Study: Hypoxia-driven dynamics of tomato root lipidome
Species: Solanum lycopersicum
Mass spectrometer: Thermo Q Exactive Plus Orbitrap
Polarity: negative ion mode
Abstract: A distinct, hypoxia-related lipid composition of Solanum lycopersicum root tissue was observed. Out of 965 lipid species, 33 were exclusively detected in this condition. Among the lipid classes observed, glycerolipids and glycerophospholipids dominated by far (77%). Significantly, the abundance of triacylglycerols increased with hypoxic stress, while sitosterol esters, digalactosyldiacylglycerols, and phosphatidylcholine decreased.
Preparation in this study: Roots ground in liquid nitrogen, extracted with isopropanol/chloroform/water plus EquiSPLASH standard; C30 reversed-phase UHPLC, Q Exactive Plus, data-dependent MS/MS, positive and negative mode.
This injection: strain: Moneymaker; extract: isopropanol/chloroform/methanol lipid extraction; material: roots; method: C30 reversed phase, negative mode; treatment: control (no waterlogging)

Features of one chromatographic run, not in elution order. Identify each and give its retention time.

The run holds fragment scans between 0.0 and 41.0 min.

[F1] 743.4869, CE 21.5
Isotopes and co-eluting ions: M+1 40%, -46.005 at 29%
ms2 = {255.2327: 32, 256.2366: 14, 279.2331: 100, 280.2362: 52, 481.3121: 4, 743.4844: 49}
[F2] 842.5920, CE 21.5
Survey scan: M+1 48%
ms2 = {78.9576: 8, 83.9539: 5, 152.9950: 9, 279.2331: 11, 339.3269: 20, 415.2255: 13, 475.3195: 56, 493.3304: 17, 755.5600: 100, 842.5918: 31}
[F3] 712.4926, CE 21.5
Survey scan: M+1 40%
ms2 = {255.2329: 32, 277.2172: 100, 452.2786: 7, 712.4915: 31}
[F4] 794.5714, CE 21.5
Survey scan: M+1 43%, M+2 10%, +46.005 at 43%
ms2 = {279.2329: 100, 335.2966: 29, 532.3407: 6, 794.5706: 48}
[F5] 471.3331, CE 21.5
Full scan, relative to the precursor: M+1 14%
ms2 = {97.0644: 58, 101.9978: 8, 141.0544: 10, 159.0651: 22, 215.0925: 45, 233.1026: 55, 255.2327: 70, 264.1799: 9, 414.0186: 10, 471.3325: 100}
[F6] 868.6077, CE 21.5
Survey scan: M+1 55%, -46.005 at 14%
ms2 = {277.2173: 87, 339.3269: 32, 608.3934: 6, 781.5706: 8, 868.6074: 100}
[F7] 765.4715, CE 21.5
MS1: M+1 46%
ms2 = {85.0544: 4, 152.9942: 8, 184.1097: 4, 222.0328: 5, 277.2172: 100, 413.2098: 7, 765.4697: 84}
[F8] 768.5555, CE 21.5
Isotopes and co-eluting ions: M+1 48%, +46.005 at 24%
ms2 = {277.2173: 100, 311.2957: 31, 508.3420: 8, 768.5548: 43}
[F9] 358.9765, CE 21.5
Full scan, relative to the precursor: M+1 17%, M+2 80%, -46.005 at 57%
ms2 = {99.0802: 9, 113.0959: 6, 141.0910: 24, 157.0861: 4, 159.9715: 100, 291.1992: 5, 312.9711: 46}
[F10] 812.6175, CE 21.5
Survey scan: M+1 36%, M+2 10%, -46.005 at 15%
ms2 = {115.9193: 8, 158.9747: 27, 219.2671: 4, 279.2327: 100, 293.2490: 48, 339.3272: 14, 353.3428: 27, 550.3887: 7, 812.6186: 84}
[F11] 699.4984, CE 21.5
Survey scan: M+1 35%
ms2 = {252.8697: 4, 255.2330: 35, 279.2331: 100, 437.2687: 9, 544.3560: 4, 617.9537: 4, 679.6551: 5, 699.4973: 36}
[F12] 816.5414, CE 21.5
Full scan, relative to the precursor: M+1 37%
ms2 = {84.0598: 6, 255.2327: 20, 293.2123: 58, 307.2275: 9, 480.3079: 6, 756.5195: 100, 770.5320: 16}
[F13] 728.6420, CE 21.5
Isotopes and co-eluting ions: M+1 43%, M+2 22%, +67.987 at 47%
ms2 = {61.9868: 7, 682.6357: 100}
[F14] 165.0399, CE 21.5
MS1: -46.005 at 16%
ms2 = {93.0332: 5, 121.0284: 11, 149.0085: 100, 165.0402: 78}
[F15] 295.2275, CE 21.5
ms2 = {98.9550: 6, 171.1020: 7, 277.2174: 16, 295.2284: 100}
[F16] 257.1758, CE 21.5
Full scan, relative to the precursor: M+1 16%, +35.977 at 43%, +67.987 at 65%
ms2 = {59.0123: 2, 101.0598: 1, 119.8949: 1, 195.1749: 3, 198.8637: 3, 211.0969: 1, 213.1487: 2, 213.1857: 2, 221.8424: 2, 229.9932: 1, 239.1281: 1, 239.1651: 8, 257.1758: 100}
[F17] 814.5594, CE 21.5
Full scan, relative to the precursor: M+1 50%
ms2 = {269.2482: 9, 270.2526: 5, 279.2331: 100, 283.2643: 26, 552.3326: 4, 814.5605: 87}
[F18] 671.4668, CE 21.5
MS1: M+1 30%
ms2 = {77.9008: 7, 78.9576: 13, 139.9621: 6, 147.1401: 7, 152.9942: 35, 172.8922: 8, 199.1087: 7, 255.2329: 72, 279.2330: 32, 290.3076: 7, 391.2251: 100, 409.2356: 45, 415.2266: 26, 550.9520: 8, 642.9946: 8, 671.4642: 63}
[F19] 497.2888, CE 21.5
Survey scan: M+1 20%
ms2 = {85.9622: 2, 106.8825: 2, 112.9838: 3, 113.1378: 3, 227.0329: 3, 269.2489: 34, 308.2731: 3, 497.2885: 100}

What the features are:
F1 (743.4869): The ion is C40H72O10P-. Likely class: Glycerophospholipids. Eluted at 848 s.
Fragment ions: 743.4844: precursor; 279.2331: C18H31O2-; 255.2327: C16H31O2-
F2 (842.5920): Fragments are those of a phosphatidylserine. Mass fits PS 18:2_22:0, C46H86NO10P, as [M-H]-. Eluted at 1185 s.
Fragment ions: 842.5918: precursor; 755.5600: C43H80O8P- (loss of C3H5NO2); 493.3304: C25H50O7P-; 475.3195: C25H48O6P-; 415.2255: C21H36O6P-; 339.3269: C22H43O2-; 279.2331: C18H31O2-; 152.9950: C3H6O5P-
F3 (712.4926): Likely formula C39H72NO8P ([M-H]-, ion C39H71NO8P-). Eluted at 1017 s.
Fragment ions: 712.4915: precursor; 452.2786: C21H43NO7P-; 277.2172: C18H29O2-; 255.2329: C16H31O2-
F4 (794.5714): phosphatidylethanolamine; PE 18:2_22:2; C45H82NO8P; [M-H]-. Double-bond positions are not determined. Eluted at 1035 s.
Fragment ions: 794.5706: precursor; 532.3407: C27H51NO7P-; 279.2329: C18H31O2-
F5 (471.3331): The ion is C26H47O7-. Likely class: Glycerolipids. Eluted at 380 s.
Fragment ions: 471.3325: precursor; 255.2327: C16H31O2-; 233.1026: C10H17O6-; 215.0925: C10H15O5-
F6 (868.6077): The ion is C48H87NO10P-. Eluted at 1163 s.
Fragment ions: 868.6074: precursor; 608.3934: C30H59NO9P-; 339.3269: C22H43O2-; 277.2173: C18H29O2-
F7 (765.4715): Likely formula C42H71O10P ([M-H]-, ion C42H70O10P-). Eluted at 574 s.
Fragment ions: 765.4697: precursor; 413.2098: C21H34O6P-; 277.2172: C18H29O2-
F8 (768.5555): Likely formula C43H80NO8P ([M-H]-, ion C43H79NO8P-). Eluted at 1062 s.
Fragment ions: 768.5548: precursor; 508.3420: C25H51NO7P-; 311.2957: C20H39O2-; 277.2173: C18H29O2-
F9 (358.9765): The ion is C14H10Cl3N2O3-. Likely class: Benzene and substituted derivatives. Eluted at 100 s.
Fragment ions: 312.9711: C13H8Cl3N2O- (loss of CH2O2)
F10 (812.6175): The ion is C46H87NO8P-. Likely class: Glycerophospholipids. Eluted at 1332 s.
Fragment ions: 812.6186: precursor; 550.3887: C28H57NO7P-; 353.3428: C23H45O2-; 339.3272: C22H43O2-; 293.2490: C19H33O2-; 279.2327: C18H31O2-
F11 (699.4984): Likely formula C39H73O8P ([M-H]-, ion C39H72O8P-). Eluted at 874 s.
Candidates for C39H73O8P [M-H]-, with the chance of each: CCCCCC=CCC=CCCCCCCCC(=O)OCC(COP(=O)(O)OCC)OC(=O)CCCCCCCCCCCCCCC 30%; 1-palmitoyl-2-linoleoyl-glycero-3-phosphoethanol, CCCCCC=CCC=CCCCCCCCC(=O)OC(COC(=O)CCCCCCCCCCCCCCC)COP(=O)(O)OCC 29%; CCCCC=CCC=CCCCCCCCC(=O)OC(COC(=O)CCCCCCCCCCCCCCCC)COP(=O)(O)OCC 6%; CCCCCC=CCC=CCCCCCCCC(=O)OC(COC(=O)C(C)CCCCCCCCCCCCC)COP(=O)(O)OCC 5%; none of these 30%
Fragment ions: 699.4973: precursor; 279.2331: C18H31O2-; 255.2330: C16H31O2-
F12 (816.5414): Likely formula C42H78NO9P ([M+HCOO]-, ion C43H79NO11P-). Eluted at 571 s.
Fragment ions: 770.5320: C42H77NO9P- (loss of CH2O2); 756.5195: C41H75NO9P- (loss of C2H4O2); 307.2275: C19H31O3-; 293.2123: C18H29O3-; 255.2327: C16H31O2-
F13 (728.6420): The ion is C43H86NO7-. Likely class: Sphingolipids. Eluted at 1378 s.
Fragment ions: 682.6357: C42H84NO5- (loss of CH2O2)
F14 (165.0399): Precursor ion composition C4H4F3N4-; no structure assigned. Eluted at 876 s.
F15 (295.2275): The ion is C18H31O3-. Likely class: Fatty Acyls. Eluted at 110 s.
Fragment ions: 295.2284: precursor; 277.2174: C18H29O2- (loss of H2O); 171.1020: C9H15O3- (loss of C9H16)
F16 (257.1758): Likely formula C14H26O4 ([M-H]-, ion C14H25O4-). Eluted at 71 s.
Fragment ions: 257.1758: precursor; 239.1651: C14H23O3- (loss of H2O); 213.1857: C13H25O2- (loss of CO2); 213.1487: C12H21O3- (loss of C2H4O); 195.1749: C13H23O- (loss of CH2O3)
F17 (814.5594): The ion is C42H82NNaO10P-. This ion alone may not settle the call. Eluted at 976 s.
Fragment ions: 814.5605: precursor; 283.2643: C18H35O2-; 279.2331: C18H31O2-; 269.2482: C17H33O2-
F18 (671.4668): The ion is C37H68O8P-. Eluted at 1102 s.
Fragment ions: 671.4642: precursor; 415.2266: C21H36O6P-; 409.2356: C19H38O7P-; 391.2251: C19H36O6P-; 279.2330: C18H31O2-; 255.2329: C16H31O2-
F19 (497.2888): Likely formula C23H47O9P ([M-H]-, ion C23H46O9P-). Likely class: Glycerophospholipids. Eluted at 194 s.
Fragment ions: 497.2885: precursor; 269.2489: C17H33O2-; 227.0329: C6H12O7P-
